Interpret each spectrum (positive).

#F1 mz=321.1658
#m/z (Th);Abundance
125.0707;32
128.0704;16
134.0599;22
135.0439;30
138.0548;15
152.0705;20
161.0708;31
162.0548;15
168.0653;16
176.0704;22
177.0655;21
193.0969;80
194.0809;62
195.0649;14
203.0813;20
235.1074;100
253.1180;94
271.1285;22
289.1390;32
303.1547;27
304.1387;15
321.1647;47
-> C13H25N2O7+; most likely C13H24N2O7 as [M+H]+. No structure assigned. Estimated probability 0.90. tR 1.2 min.
Peak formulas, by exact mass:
- 125.0707: C6H9N2O+
- 128.0704: C6H10NO2+
- 134.0599: C8H8NO+
- 135.0439: C8H7O2+
- 138.0548: C7H8NO2+
- 152.0705: C8H10NO2+
- 161.0708: C9H9N2O+
- 162.0548: C9H8NO2+
- 168.0653: C8H10NO3+
- 176.0704: C10H10NO2+
- 193.0969: C10H13N2O2+
- 194.0809: C10H12NO3+
- 195.0649: C10H11O4+
- 203.0813: C11H11N2O2+
- 235.1074: C12H15N2O3+
- 253.1180: C12H17N2O4+
- 271.1285: C12H19N2O5+
- 289.1390: C12H21N2O6+
- 303.1547: C13H23N2O6+
- 304.1387: C13H22NO7+
- 321.1647: precursor

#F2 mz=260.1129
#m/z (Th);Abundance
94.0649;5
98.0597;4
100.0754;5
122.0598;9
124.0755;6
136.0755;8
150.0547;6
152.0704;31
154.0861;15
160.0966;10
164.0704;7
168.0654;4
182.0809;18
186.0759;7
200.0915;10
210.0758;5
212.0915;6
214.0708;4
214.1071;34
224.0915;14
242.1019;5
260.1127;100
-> C11H18NO6+; most likely C11H17NO6 as [M+H]+. No structure assigned. Likely class: Carboxylic acids and derivatives. Estimated probability 0.97. tR 1.3 min.
Peak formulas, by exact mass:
- 94.0649: C6H8N+
- 98.0597: C5H8NO+
- 100.0754: C5H10NO+
- 122.0598: C7H8NO+
- 124.0755: C7H10NO+
- 136.0755: C8H10NO+
- 150.0547: C8H8NO2+
- 152.0704: C8H10NO2+
- 154.0861: C8H12NO2+
- 160.0966: C7H14NO3+
- 164.0704: C9H10NO2+
- 168.0654: C8H10NO3+
- 182.0809: C9H12NO3+
- 186.0759: C8H12NO4+
- 200.0915: C9H14NO4+
- 210.0758: C10H12NO4+
- 212.0915: C10H14NO4+
- 214.0708: C9H12NO5+
- 214.1071: C10H16NO4+
- 224.0915: C11H14NO4+
- 242.1019: C11H16NO5+
- 260.1127: precursor

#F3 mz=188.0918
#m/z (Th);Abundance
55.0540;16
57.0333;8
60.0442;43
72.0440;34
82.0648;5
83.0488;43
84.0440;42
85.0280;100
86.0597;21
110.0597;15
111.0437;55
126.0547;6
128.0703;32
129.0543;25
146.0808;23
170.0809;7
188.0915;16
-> The ion is C8H14NO4+. Likely class: Organooxygen compounds. Estimated probability 1.00. tR 1.3 min.
Peak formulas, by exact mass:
- 55.0540: C4H7+
- 57.0333: C3H5O+
- 60.0442: C2H6NO+
- 72.0440: C3H6NO+
- 82.0648: C5H8N+
- 83.0488: C5H7O+
- 84.0440: C4H6NO+
- 85.0280: C4H5O2+
- 86.0597: C4H8NO+
- 110.0597: C6H8NO+
- 111.0437: C6H7O2+
- 126.0547: C6H8NO2+
- 128.0703: C6H10NO2+
- 129.0543: C6H9O3+
- 146.0808: C6H12NO3+
- 170.0809: C8H12NO3+
- 188.0915: precursor

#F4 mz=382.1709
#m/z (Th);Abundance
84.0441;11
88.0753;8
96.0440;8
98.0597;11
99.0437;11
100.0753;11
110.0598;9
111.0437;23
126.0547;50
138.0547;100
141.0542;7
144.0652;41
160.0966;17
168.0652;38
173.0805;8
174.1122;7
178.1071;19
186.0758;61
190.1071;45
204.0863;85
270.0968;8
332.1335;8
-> C15H28NO10+; most likely C15H27NO10 as [M+H]+. No structure assigned. Likely class: Organooxygen compounds. Estimated probability 0.96. tR 1.3 min.
Peak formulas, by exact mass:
- 84.0441: C4H6NO+
- 88.0753: C4H10NO+
- 96.0440: C5H6NO+
- 98.0597: C5H8NO+
- 99.0437: C5H7O2+
- 100.0753: C5H10NO+
- 110.0598: C6H8NO+
- 111.0437: C6H7O2+
- 126.0547: C6H8NO2+
- 138.0547: C7H8NO2+
- 141.0542: C7H9O3+
- 144.0652: C6H10NO3+
- 160.0966: C7H14NO3+
- 168.0652: C8H10NO3+
- 173.0805: C8H13O4+
- 174.1122: C8H16NO3+
- 178.1071: C7H16NO4+
- 186.0758: C8H12NO4+
- 190.1071: C8H16NO4+
- 204.0863: C8H14NO5+
- 270.0968: C12H16NO6+
- 332.1335: C14H22NO8+

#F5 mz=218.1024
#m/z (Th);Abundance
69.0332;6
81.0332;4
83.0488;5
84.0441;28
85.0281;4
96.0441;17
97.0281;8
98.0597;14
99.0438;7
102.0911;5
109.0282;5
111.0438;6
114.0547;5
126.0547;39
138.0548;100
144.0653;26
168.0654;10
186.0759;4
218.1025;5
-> The ion is C9H16NO5+. May be an in-source fragment. Estimated probability 1.00. tR 1.3 min.
Peak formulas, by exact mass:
- 69.0332: C4H5O+
- 81.0332: C5H5O+
- 83.0488: C5H7O+
- 84.0441: C4H6NO+
- 85.0281: C4H5O2+
- 96.0441: C5H6NO+
- 97.0281: C5H5O2+
- 98.0597: C5H8NO+
- 99.0438: C5H7O2+
- 102.0911: C5H12NO+
- 109.0282: C6H5O2+
- 111.0438: C6H7O2+
- 114.0547: C5H8NO2+
- 126.0547: C6H8NO2+
- 138.0548: C7H8NO2+
- 144.0653: C6H10NO3+
- 168.0654: C8H10NO3+
- 186.0759: C8H12NO4+
- 218.1025: precursor

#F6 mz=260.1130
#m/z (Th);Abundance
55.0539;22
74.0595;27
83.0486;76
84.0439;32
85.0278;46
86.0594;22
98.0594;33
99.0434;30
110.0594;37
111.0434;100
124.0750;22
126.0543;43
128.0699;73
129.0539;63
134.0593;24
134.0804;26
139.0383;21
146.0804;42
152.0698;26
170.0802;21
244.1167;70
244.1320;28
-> The ion is C11H18NO6+. Estimated probability 0.95. tR 1.3 min.
Peak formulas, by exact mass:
- 55.0539: C4H7+
- 74.0595: C3H8NO+
- 83.0486: C5H7O+
- 84.0439: C4H6NO+
- 85.0278: C4H5O2+
- 86.0594: C4H8NO+
- 98.0594: C5H8NO+
- 99.0434: C5H7O2+
- 110.0594: C6H8NO+
- 111.0434: C6H7O2+
- 124.0750: C7H10NO+
- 126.0543: C6H8NO2+
- 128.0699: C6H10NO2+
- 129.0539: C6H9O3+
- 134.0593: C8H8NO+
- 134.0804: C5H12NO3+
- 139.0383: C7H7O3+
- 146.0804: C6H12NO3+
- 152.0698: C8H10NO2+
- 170.0802: C8H12NO3+

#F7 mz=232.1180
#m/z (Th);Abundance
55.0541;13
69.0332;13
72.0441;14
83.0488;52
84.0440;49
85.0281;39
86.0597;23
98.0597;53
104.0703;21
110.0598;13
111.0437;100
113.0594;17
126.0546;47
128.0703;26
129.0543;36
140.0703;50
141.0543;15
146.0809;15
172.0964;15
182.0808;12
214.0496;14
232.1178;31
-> The ion is C10H18NO5+. Estimated probability 1.00. tR 1.3 min.
Peak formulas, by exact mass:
- 55.0541: C4H7+
- 69.0332: C4H5O+
- 72.0441: C3H6NO+
- 83.0488: C5H7O+
- 84.0440: C4H6NO+
- 85.0281: C4H5O2+
- 86.0597: C4H8NO+
- 98.0597: C5H8NO+
- 104.0703: C4H10NO2+
- 110.0598: C6H8NO+
- 111.0437: C6H7O2+
- 113.0594: C6H9O2+
- 126.0546: C6H8NO2+
- 128.0703: C6H10NO2+
- 129.0543: C6H9O3+
- 140.0703: C7H10NO2+
- 141.0543: C7H9O3+
- 146.0809: C6H12NO3+
- 172.0964: C8H14NO3+
- 182.0808: C9H12NO3+
- 232.1178: precursor

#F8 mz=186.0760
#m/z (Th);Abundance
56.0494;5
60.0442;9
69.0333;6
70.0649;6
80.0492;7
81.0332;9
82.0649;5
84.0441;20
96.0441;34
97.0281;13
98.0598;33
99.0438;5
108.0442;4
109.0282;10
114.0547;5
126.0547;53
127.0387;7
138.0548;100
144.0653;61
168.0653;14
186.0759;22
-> The ion is C8H12NO4+. Estimated probability 1.00. tR 1.3 min.
Peak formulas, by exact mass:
- 56.0494: C3H6N+
- 60.0442: C2H6NO+
- 69.0333: C4H5O+
- 70.0649: C4H8N+
- 80.0492: C5H6N+
- 81.0332: C5H5O+
- 82.0649: C5H8N+
- 84.0441: C4H6NO+
- 96.0441: C5H6NO+
- 97.0281: C5H5O2+
- 98.0598: C5H8NO+
- 99.0438: C5H7O2+
- 108.0442: C6H6NO+
- 109.0282: C6H5O2+
- 114.0547: C5H8NO2+
- 126.0547: C6H8NO2+
- 127.0387: C6H7O3+
- 138.0548: C7H8NO2+
- 144.0653: C6H10NO3+
- 168.0653: C8H10NO3+
- 186.0759: precursor

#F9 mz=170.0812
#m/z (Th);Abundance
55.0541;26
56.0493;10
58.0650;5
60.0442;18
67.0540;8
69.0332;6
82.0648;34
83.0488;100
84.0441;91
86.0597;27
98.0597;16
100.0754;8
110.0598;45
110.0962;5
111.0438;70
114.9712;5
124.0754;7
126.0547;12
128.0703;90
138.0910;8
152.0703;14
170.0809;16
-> The ion is C8H12NO3+. Estimated probability 1.00. tR 1.3 min.
Peak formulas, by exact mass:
- 55.0541: C4H7+
- 56.0493: C3H6N+
- 58.0650: C3H8N+
- 60.0442: C2H6NO+
- 67.0540: C5H7+
- 69.0332: C4H5O+
- 82.0648: C5H8N+
- 83.0488: C5H7O+
- 84.0441: C4H6NO+
- 86.0597: C4H8NO+
- 98.0597: C5H8NO+
- 100.0754: C5H10NO+
- 110.0598: C6H8NO+
- 111.0438: C6H7O2+
- 124.0754: C7H10NO+
- 126.0547: C6H8NO2+
- 128.0703: C6H10NO2+
- 152.0703: C8H10NO2+
- 170.0809: precursor

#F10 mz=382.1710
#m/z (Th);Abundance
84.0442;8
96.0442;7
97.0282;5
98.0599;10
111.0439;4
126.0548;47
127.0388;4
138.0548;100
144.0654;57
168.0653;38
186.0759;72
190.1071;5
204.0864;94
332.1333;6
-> C15H28NO10+; most likely C15H27NO10 as [M+H]+. No structure assigned. Likely class: Organooxygen compounds. Estimated probability 0.99. tR 1.4 min.
Peak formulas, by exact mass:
- 84.0442: C4H6NO+
- 96.0442: C5H6NO+
- 97.0282: C5H5O2+
- 98.0599: C5H8NO+
- 111.0439: C6H7O2+
- 126.0548: C6H8NO2+
- 127.0388: C6H7O3+
- 138.0548: C7H8NO2+
- 144.0654: C6H10NO3+
- 168.0653: C8H10NO3+
- 186.0759: C8H12NO4+
- 190.1071: C8H16NO4+
- 204.0864: C8H14NO5+
- 332.1333: C14H22NO8+

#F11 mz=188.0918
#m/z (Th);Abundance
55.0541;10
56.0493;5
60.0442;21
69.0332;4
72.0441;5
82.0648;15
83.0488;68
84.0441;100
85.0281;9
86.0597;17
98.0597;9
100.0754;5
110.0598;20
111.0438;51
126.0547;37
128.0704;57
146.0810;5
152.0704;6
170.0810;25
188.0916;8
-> The ion is C8H14NO4+. Likely class: Organooxygen compounds. Estimated probability 1.00. tR 1.4 min.
Peak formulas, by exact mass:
- 55.0541: C4H7+
- 56.0493: C3H6N+
- 60.0442: C2H6NO+
- 69.0332: C4H5O+
- 72.0441: C3H6NO+
- 82.0648: C5H8N+
- 83.0488: C5H7O+
- 84.0441: C4H6NO+
- 85.0281: C4H5O2+
- 86.0597: C4H8NO+
- 98.0597: C5H8NO+
- 100.0754: C5H10NO+
- 110.0598: C6H8NO+
- 111.0438: C6H7O2+
- 126.0547: C6H8NO2+
- 128.0704: C6H10NO2+
- 146.0810: C6H12NO3+
- 152.0704: C8H10NO2+
- 170.0810: C8H12NO3+
- 188.0916: precursor

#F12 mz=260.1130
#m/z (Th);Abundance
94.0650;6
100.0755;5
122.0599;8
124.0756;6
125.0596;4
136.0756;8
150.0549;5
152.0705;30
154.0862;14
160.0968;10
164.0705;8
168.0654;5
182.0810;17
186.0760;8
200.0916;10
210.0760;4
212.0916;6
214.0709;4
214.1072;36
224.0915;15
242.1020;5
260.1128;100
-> C11H18NO6+; most likely C11H17NO6 as [M+H]+. No structure assigned. Likely class: Carboxylic acids and derivatives. Estimated probability 0.97. tR 1.4 min.
Peak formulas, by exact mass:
- 94.0650: C6H8N+
- 100.0755: C5H10NO+
- 122.0599: C7H8NO+
- 124.0756: C7H10NO+
- 125.0596: C7H9O2+
- 136.0756: C8H10NO+
- 150.0549: C8H8NO2+
- 152.0705: C8H10NO2+
- 154.0862: C8H12NO2+
- 160.0968: C7H14NO3+
- 164.0705: C9H10NO2+
- 168.0654: C8H10NO3+
- 182.0810: C9H12NO3+
- 186.0760: C8H12NO4+
- 200.0916: C9H14NO4+
- 210.0760: C10H12NO4+
- 212.0916: C10H14NO4+
- 214.0709: C9H12NO5+
- 214.1072: C10H16NO4+
- 224.0915: C11H14NO4+
- 242.1020: C11H16NO5+
- 260.1128: precursor

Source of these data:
Instrument: Orbitrap Fusion Lumos
Run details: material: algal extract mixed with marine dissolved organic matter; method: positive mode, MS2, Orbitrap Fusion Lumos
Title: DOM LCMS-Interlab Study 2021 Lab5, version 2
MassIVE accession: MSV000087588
